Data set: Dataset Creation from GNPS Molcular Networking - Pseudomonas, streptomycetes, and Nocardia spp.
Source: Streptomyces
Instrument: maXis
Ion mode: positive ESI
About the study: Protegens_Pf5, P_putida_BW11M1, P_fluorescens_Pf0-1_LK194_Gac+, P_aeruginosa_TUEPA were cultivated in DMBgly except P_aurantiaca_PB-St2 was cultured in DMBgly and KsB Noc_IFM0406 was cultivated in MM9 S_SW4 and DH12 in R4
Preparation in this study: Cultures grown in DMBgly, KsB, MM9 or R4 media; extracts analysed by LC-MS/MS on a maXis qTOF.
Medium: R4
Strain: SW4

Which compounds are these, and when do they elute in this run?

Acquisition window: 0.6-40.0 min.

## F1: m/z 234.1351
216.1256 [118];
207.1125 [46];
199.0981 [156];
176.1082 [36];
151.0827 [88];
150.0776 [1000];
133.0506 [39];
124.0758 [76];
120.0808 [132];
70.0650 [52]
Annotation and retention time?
Ion C11H16N5O+, likely [M+H]+ of C11H15N5O; structure open. It comes off at 5.80 min.
Peak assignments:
  70.0650: C4H8N+ (C7H8N4O lost)
  120.0808: C8H10N+ (C3H6N4O lost)
  124.0758: C7H10NO+ (C4H6N4 lost)
  150.0776: C6H8N5+ (C5H8O lost)
  199.0981: C11H11N4+ (H2O + NH3 lost)
  216.1256: C11H14N5+ (H2O lost)
Candidates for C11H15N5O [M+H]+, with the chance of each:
  2-methyl-4-[(9-methylpurin-6-yl)amino]but-2-en-1-ol, CC(=CCNc1ncnc2c1ncn2C)CO 21%
  2-[(9-methylpurin-6-yl)amino]cyclopentan-1-ol, Cn1cnc2c(NC3CCCC3O)ncnc21 12%
  CC(=CCNc1ncn(C)c2ncnc1-2)CO (in silico) 3%
  2-methyl-4-[(2-methyl-7H-purin-6-yl)amino]but-2-en-1-ol, CC(=CCNc1nc(C)nc2nc[nH]c12)CO 3%
  none of these 61%

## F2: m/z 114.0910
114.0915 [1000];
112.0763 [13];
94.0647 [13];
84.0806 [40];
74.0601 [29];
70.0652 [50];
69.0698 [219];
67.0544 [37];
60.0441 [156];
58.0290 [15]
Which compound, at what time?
Ion formula C6H12NO+; adduct and structure open. Likely class: Piperidines. It comes off at 7.60 min.
Peak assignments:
  58.0290: C2H4NO+ (C4H8 lost)
  60.0441: C2H6NO+ (C4H6 lost)
  67.0544: C5H7+ (CH5NO lost)
  69.0698: C5H9+ (CH3NO lost)
  70.0652: C4H8N+ (C2H4O lost)
  74.0601: C3H8NO+ (C3H4 lost)
  84.0806: C5H10N+ (CH2O lost)
  114.0915: C6H12NO+ precursor

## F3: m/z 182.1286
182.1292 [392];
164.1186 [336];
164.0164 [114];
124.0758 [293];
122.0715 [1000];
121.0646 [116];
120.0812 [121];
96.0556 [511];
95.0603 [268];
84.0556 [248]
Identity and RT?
Ion C9H16N3O+, likely [M+H]+ of C9H15N3O; structure open. It comes off at 8.21 min.
Peak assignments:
  84.0556: C3H6N3+ (C6H10O lost)
  95.0603: C5H7N2+ (C4H9NO lost)
  96.0556: C4H6N3+ (C5H10O lost)
  120.0812: C8H10N+ (CH6N2O lost)
  121.0646: C8H9O+ (CH7N3 lost)
  122.0715: C6H8N3+ (C3H8O lost)
  164.1186: C9H14N3+ (H2O lost)
  182.1292: C9H16N3O+ precursor

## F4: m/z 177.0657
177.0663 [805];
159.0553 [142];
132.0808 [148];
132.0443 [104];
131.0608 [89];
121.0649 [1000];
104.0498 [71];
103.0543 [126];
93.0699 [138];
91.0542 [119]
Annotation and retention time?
Ion C9H9N2O2+, likely [M+H]+ of C9H8N2O2; structure open. It comes off at 7.70 min.
Peak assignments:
  91.0542: C7H7+ (C2H2N2O2 lost)
  93.0699: C7H9+ (C2N2O2 lost)
  103.0543: C8H7+ (CH2N2O2 lost)
  104.0498: C7H6N+ (C2H3NO2 lost)
  121.0649: C8H9O+ (CN2O lost)
  131.0608: C8H7N2+ (CH2O2 lost)
  132.0443: C8H6NO+ (CH3NO lost)
  159.0553: C9H7N2O+ (H2O lost)
  177.0663: C9H9N2O2+ precursor

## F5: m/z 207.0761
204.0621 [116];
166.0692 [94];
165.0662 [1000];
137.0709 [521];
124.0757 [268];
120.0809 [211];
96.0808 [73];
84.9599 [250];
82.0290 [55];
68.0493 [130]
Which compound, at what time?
Ion formula C10H11N2O3+; adduct and structure open. It comes off at 6.57 min.
Peak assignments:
  68.0493: C4H6N+ (C6H5NO3 lost)
  82.0290: C4H4NO+ (C6H7NO2 lost)
  120.0809: C8H10N+ (C2HNO3 lost)
  124.0757: C7H10NO+ (C3HNO2 lost)
  137.0709: C7H9N2O+ (C3H2O2 lost)
  165.0662: C8H9N2O2+ (C2H2O lost)

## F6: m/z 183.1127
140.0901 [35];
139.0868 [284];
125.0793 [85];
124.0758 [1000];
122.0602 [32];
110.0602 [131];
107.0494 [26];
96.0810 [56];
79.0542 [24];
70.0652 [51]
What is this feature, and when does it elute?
Ion C9H15N2O2+, likely [M+H]+ of C9H14N2O2; structure open. It comes off at 5.41 min.
Peak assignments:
  70.0652: C4H8N+ (C5H7NO2 lost)
  96.0810: C6H10N+ (C3H5NO2 lost)
  110.0602: C6H8NO+ (C3H7NO lost)
  124.0758: C7H10NO+ (C2H5NO lost)
  139.0868: C7H11N2O+ (C2H4O lost)

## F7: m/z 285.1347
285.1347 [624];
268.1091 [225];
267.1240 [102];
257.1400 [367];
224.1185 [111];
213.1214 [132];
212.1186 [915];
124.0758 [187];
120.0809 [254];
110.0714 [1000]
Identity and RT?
Ion formula C15H17N4O2+; adduct and structure open. Likely class: Carboxylic acids and derivatives. It comes off at 4.83 min.
Peak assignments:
  110.0714: C5H8N3+ (C10H9NO2 lost)
  120.0809: C8H10N+ (C7H7N3O2 lost)
  124.0758: C7H10NO+ (C8H7N3O lost)
  212.1186: C13H14N3+ (C2H3NO2 lost)
  224.1185: C14H14N3+ (CH3NO2 lost)
  257.1400: C14H17N4O+ (CO lost)
  267.1240: C15H15N4O+ (H2O lost)
  268.1091: C15H14N3O2+ (NH3 lost)
Candidates, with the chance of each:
  CYCLO(-HIS-PHE), O=C1NC(Cc2cnc[nH]2)C(=O)NC1Cc1ccccc1 as [M+H]+ 49%
  Phe-his, NC(Cc1ccccc1)C(=O)NC(Cc1cnc[nH]1)C(=O)O as [M+H-H2O]+ 14%
  none of these 37%

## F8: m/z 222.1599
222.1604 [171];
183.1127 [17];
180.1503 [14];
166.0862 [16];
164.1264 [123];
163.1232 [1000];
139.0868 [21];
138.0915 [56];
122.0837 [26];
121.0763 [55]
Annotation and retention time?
Ion C12H20N3O+, likely [M+H]+ of C12H19N3O; structure open. It comes off at 7.88 min.
Peak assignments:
  121.0763: C7H9N2+ (C5H11NO lost)
  138.0915: C8H12NO+ (C4H8N2 lost)
  163.1232: C10H15N2+ (C2H5NO lost)
  222.1604: C12H20N3O+ precursor

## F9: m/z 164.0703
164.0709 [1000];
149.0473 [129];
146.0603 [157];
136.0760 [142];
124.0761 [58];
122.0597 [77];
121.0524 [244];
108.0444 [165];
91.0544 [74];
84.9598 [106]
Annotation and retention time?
Ion C9H10NO2+, likely [M+H]+ of C9H9NO2; structure open. It comes off at 7.86 min.
Peak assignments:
  91.0544: C7H7+ (C2H3NO2 lost)
  108.0444: C6H6NO+ (C3H4O lost)
  121.0524: C7H7NO+•
  122.0597: C7H8NO+ (C2H2O lost)
  136.0760: C8H10NO+ (CO lost)
  146.0603: C9H8NO+ (H2O lost)
  149.0473: C8H7NO2+•
  164.0709: C9H10NO2+ precursor
Candidates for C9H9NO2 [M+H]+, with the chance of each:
  3,4-dihydro-2H-quinolizine-1,6-dione, O=C1CCCn2c1cccc2=O 18%
  3-hydroxy-5-methyl-5,6-dihydrocyclopenta[b]pyridin-7-one, CC1CC(=O)c2ncc(O)cc21 14%
  none of these 68%

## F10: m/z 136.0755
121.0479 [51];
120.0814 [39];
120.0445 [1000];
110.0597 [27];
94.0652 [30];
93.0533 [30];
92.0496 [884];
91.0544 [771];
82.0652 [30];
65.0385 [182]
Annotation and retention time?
Ion formula C8H10NO+; adduct and structure open. It comes off at 8.12 min.
Peak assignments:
  65.0385: C5H5+ (C3H5NO lost)
  91.0544: C7H7+ (CH3NO lost)
  92.0496: C6H6N+ (C2H4O lost)
  120.0445: C7H6NO+ (CH4 lost)

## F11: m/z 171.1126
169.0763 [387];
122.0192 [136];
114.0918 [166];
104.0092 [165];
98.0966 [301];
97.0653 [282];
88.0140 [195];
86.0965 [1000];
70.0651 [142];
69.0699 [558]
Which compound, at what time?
Ion C8H15N2O2+, likely [M+H]+ of C8H14N2O2; structure open. Likely class: Carboxylic acids and derivatives. It comes off at 5.63 min.
Peak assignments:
  69.0699: C5H9+ (C3H6N2O2 lost)
  70.0651: C4H8N+ (C4H7NO2 lost)
  86.0965: C5H12N+ (C3H3NO2 lost)
  97.0653: C6H9O+ (C2H6N2O lost)
  98.0966: C6H12N+ (C2H3NO2 lost)
  114.0918: C6H12NO+ (C2H3NO lost)
Candidates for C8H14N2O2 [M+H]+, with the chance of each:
  3-(2-methylpropyl)piperazine-2,5-dione, CC(C)CC1NC(=O)CNC1=O 10%
  none of these 90%

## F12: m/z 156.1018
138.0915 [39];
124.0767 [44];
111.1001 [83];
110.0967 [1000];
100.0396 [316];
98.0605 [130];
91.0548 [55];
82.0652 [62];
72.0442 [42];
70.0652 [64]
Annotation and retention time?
Ion C8H14NO2+, likely [M+H]+ of C8H13NO2; structure open. It comes off at 5.34 min.
Peak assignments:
  70.0652: C4H8N+ (C4H6O2 lost)
  72.0442: C3H6NO+ (C5H8O lost)
  82.0652: C5H8N+ (C3H6O2 lost)
  91.0548: C7H7+ (CH7NO2 lost)
  98.0605: C5H8NO+ (C3H6O lost)
  100.0396: C4H6NO2+ (C4H8 lost)
  110.0967: C7H12N+ (CH2O2 lost)
  124.0767: C7H10NO+ (CH4O lost)

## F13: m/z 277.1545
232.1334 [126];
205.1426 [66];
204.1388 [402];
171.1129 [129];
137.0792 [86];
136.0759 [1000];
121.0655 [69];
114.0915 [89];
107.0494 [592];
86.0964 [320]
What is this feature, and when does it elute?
[M+H]+ of Cyclo(Tyr-Leu) (C15H20N2O3); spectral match. CC(C)CC1NC(=O)C(Cc2ccc(O)cc2)NC1=O Stereochemistry is not determined. Belongs to Carboxylic acids and derivatives. It comes off at 7.55 min.
Peak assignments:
  86.0964: C5H12N+ (C10H9NO3 lost)
  107.0494: C7H7O+ (C8H14N2O2 lost)
  114.0915: C6H12NO+ (C9H9NO2 lost)
  121.0655: C8H9O+ (C7H12N2O2 lost)
  136.0759: C8H10NO+ (C7H11NO2 lost)
  171.1129: C8H15N2O2+ (C7H6O lost)
  204.1388: C13H18NO+ (C2H3NO2 lost)
  232.1334: C14H18NO2+ (CH3NO lost)

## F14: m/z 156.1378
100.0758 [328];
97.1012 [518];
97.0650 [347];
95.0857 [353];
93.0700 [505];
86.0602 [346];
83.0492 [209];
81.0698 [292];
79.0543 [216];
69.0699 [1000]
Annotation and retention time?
Ion formula C9H18NO+; adduct and structure open. It comes off at 7.42 min.
Peak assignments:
  69.0699: C5H9+ (C4H9NO lost)
  79.0543: C6H7+ (C3H11NO lost)
  81.0698: C6H9+ (C3H9NO lost)
  83.0492: C5H7O+ (C4H11N lost)
  86.0602: C4H8NO+ (C5H10 lost)
  93.0700: C7H9+ (C2H9NO lost)
  95.0857: C7H11+ (C2H7NO lost)
  97.0650: C6H9O+ (C3H9N lost)
  97.1012: C7H13+ (C2H5NO lost)
  100.0758: C5H10NO+ (C4H8 lost)

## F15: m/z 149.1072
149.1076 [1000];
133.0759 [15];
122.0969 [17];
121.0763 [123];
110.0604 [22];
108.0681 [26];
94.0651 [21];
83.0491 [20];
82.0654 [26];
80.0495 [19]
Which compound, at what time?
Ion C9H13N2+, likely [M+H]+ of C9H12N2; structure open. It comes off at 4.94 min.
Peak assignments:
  80.0495: C5H6N+ (C4H7N lost)
  82.0654: C5H8N+ (C4H5N lost)
  94.0651: C6H8N+ (C3H5N lost)
  108.0681: C6H8N2+•
  121.0763: C7H9N2+ (C2H4 lost)
  122.0969: C8H12N+ (HCN lost)
  133.0759: C8H9N2+ (CH4 lost)
  149.1076: C9H13N2+ precursor

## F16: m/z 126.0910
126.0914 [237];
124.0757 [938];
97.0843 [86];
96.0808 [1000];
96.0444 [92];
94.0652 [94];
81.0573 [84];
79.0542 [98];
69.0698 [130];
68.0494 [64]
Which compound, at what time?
Ion C7H12NO+, likely [M+H]+ of C7H11NO; structure open. It comes off at 7.00 min.
Peak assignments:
  68.0494: C4H6N+ (C3H6O lost)
  69.0698: C5H9+ (C2H3NO lost)
  79.0542: C6H7+ (CH5NO lost)
  94.0652: C6H8N+ (CH4O lost)
  96.0444: C5H6NO+ (C2H6 lost)
  96.0808: C6H10N+ (CH2O lost)
  126.0914: C7H12NO+ precursor

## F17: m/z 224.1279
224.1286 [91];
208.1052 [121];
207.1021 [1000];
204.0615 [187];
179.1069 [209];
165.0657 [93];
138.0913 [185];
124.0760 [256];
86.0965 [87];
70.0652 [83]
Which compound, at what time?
Ion formula C12H18NO3+; adduct and structure open. It comes off at 6.91 min.
Peak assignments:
  70.0652: C4H8N+ (C8H10O3 lost)
  86.0965: C5H12N+ (C7H6O3 lost)
  124.0760: C7H10NO+ (C5H8O2 lost)
  138.0913: C8H12NO+ (C4H6O2 lost)
  179.1069: C11H15O2+ (CH3NO lost)
  207.1021: C12H15O3+ (NH3 lost)
  224.1286: C12H18NO3+ precursor

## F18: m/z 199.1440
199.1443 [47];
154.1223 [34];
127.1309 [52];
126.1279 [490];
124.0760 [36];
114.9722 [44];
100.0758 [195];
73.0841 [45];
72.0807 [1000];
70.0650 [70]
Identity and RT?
Ion formula C10H19N2O2+; adduct and structure open. It comes off at 8.02 min.
Peak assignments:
  70.0650: C4H8N+ (C6H11NO2 lost)
  72.0807: C4H10N+ (C6H9NO2 lost)
  100.0758: C5H10NO+ (C5H9NO lost)
  126.1279: C8H16N+ (C2H3NO2 lost)
  199.1443: C10H19N2O2+ precursor

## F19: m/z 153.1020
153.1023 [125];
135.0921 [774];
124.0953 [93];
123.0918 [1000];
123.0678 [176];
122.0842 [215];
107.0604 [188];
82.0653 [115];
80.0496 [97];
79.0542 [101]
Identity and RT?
Ion formula C8H13N2O+; adduct and structure open. Likely class: Diazines. It comes off at 5.65 min.
Peak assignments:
  79.0542: C6H7+ (C2H6N2O lost)
  80.0496: C5H6N+ (C3H7NO lost)
  82.0653: C5H8N+ (C3H5NO lost)
  107.0604: C6H7N2+ (C2H6O lost)
  122.0842: C7H10N2+•
  123.0678: C7H9NO+•
  123.0918: C7H11N2+ (CH2O lost)
  135.0921: C8H11N2+ (H2O lost)
  153.1023: C8H13N2O+ precursor

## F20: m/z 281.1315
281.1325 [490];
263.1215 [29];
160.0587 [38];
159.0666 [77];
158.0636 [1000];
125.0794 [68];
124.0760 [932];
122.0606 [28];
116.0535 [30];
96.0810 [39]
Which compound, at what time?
Best ion formula, uncertain: C14H21N2O2S+. It comes off at 8.35 min.
Peak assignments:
  124.0760: C7H10NO+ (C7H11NOS lost)
  158.0636: C7H12NOS+ (C7H9NO lost)
  281.1325: C14H21N2O2S+ precursor

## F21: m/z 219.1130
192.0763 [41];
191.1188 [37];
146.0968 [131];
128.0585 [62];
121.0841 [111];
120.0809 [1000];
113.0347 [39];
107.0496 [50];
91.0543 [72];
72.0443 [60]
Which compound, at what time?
Ion C12H15N2O2+, likely [M+H]+ of C12H14N2O2; structure open. Likely class: Carboxylic acids and derivatives. It comes off at 7.65 min.
Peak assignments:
  72.0443: C3H6NO+ (C9H9NO lost)
  91.0543: C7H7+ (C5H8N2O2 lost)
  107.0496: C7H7O+ (C5H8N2O lost)
  120.0809: C8H10N+ (C4H5NO2 lost)
  146.0968: C10H12N+ (C2H3NO2 lost)
Candidates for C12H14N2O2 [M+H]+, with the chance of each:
  Cyclo(L-Phe-Ala), CC1NC(=O)C(Cc2ccccc2)NC1=O 45%
  none of these 55%

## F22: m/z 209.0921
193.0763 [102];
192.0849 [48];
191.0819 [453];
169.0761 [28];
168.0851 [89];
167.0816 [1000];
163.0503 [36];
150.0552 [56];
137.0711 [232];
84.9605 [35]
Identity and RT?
Ion C10H13N2O3+, likely [M+H]+ of C10H12N2O3; structure open. It comes off at 5.77 min.
Peak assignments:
  137.0711: C7H9N2O+ (C3H4O2 lost)
  150.0552: C8H8NO2+ (C2H5NO lost)
  167.0816: C8H11N2O2+ (C2H2O lost)
  191.0819: C10H11N2O2+ (H2O lost)

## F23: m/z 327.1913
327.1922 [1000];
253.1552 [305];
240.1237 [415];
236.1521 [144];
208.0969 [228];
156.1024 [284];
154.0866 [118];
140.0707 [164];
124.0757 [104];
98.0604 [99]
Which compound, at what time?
Ion C16H27N2O5+; neutral C16H26N2O5, RDBE 5; structure open. It comes off at 5.67 min.
Peak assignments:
  98.0604: C5H8NO+
  124.0757: C7H10NO+
  140.0707: C7H10NO2+ (C9H17NO3 lost)
  154.0866: C8H12NO2+ (C8H15NO3 lost)
  156.1024: C8H14NO2+ (C8H13NO3 lost)
  208.0969: C11H14NO3+ (C5H13NO2 lost)
  236.1521: C13H20N2O2+•
  240.1237: C12H18NO4+ (C4H9NO lost)
  253.1552: C13H21N2O3+ (C3H6O2 lost)
  327.1922: C16H27N2O5+ precursor

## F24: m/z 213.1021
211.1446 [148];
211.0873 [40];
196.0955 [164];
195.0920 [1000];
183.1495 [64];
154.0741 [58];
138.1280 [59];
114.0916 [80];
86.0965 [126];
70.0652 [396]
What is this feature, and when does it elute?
Ion C13H13N2O+, likely [M+H]+ of C13H12N2O; structure open. It comes off at 7.96 min.
Peak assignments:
  70.0652: C4H8N+ (C9H5NO lost)
  195.0920: C13H11N2+ (H2O lost)
Candidates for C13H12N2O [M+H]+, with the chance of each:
  Cordysinin C, CC(O)c1nccc2c1[nH]c1ccccc12 24%
  2-(9H-beta-Carbolin-1-yl)ethanol, OCCc1nccc2c1[nH]c1ccccc12 17%
  2-(1H-perimidin-2-yl)ethanol, OCCC1=Nc2cccc3cccc(c23)N1 6%
  1-(1H-perimidin-2-yl)ethanol, CC(O)C1=Nc2cccc3cccc(c23)N1 5%
  none of these 48%

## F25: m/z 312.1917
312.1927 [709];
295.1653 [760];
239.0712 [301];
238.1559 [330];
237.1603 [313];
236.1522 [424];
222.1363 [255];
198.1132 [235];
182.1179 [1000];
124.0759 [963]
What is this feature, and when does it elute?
Formula only (level 4): C15H25N3O4, [M+H]+. It comes off at 5.75 min.
Peak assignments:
  124.0759: C7H10NO+ (C8H16N2O3 lost)
  182.1179: C10H16NO2+ (C5H10N2O2 lost)
  198.1132: C10H16NO3+ (C5H10N2O lost)
  222.1363: C12H18N2O2+•
  236.1522: C13H20N2O2+•
  237.1603: C13H21N2O2+ (C2H5NO2 lost)
  238.1559: C12H20N3O2+ (C3H6O2 lost)
  295.1653: C15H23N2O4+ (NH3 lost)
  312.1927: C15H26N3O4+ precursor

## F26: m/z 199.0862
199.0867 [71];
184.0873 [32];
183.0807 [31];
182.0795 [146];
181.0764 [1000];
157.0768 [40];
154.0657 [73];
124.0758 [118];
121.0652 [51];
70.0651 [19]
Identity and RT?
Ion C12H11N2O+, likely [M+H]+ of C12H10N2O; structure open. It comes off at 7.27 min.
Peak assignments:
  121.0652: C8H9O+ (C4H2N2 lost)
  154.0657: C11H8N+ (CH3NO lost)
  181.0764: C12H9N2+ (H2O lost)
  199.0867: C12H11N2O+ precursor

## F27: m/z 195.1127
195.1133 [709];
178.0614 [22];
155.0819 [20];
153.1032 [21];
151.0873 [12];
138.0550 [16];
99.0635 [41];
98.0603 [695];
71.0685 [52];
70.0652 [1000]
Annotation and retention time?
Ion formula C10H15N2O2+; adduct and structure open. It comes off at 5.25 min.
Peak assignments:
  70.0652: C4H8N+ (C6H7NO2 lost)
  98.0603: C5H8NO+ (C5H7NO lost)
  195.1133: C10H15N2O2+ precursor

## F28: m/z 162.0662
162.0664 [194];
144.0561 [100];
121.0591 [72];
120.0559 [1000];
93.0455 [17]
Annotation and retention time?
Ion C8H8N3O+, likely [M+H]+ of C8H7N3O; structure open. It comes off at 5.03 min.
Peak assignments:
  120.0559: C6H6N3+ (C2H2O lost)
  144.0561: C8H6N3+ (H2O lost)
  162.0664: C8H8N3O+ precursor
Candidates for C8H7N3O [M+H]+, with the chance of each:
  4-Acetylimidazo[4,5-c]pyridine, CC(=O)c1nccc2nc[nH]c12 13%
  1-(7H-pyrrolo[2,3-d]pyrimidin-2-yl)ethanone, CC(=O)c1ncc2cc[nH]c2n1 6%
  none of these 81%

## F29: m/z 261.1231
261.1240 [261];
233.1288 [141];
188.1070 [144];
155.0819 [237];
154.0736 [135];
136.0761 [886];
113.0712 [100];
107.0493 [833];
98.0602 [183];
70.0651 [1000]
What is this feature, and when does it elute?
C14H16N2O3, seen as [M+H]+. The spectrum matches cyclo(tyrosyl-prolyl), O=C1C(Cc2ccc(O)cc2)N=C(O)C2CCCN12 (MSI level 2). Class: Carboxylic acids and derivatives. It comes off at 6.01 min.
Peak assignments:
  70.0651: C4H8N+ pyrrolinium (proline/pyrrolidine immonium)
  98.0602: C5H8NO+ (C9H9NO2 lost)
  107.0493: C7H7O+ hydroxybenzyl
  113.0712: C5H9N2O+ (C9H8O2 lost)
  136.0761: C8H10NO+ tyrosine immonium
  154.0736: C7H10N2O2+•
  155.0819: C7H11N2O2+ from *C1N=C(O)C2CCCN2C1=O
  188.1070: C12H14NO+ (C2H3NO2 lost)
  233.1288: C13H17N2O2+ (CO lost)
  261.1240: C14H17N2O3+ precursor
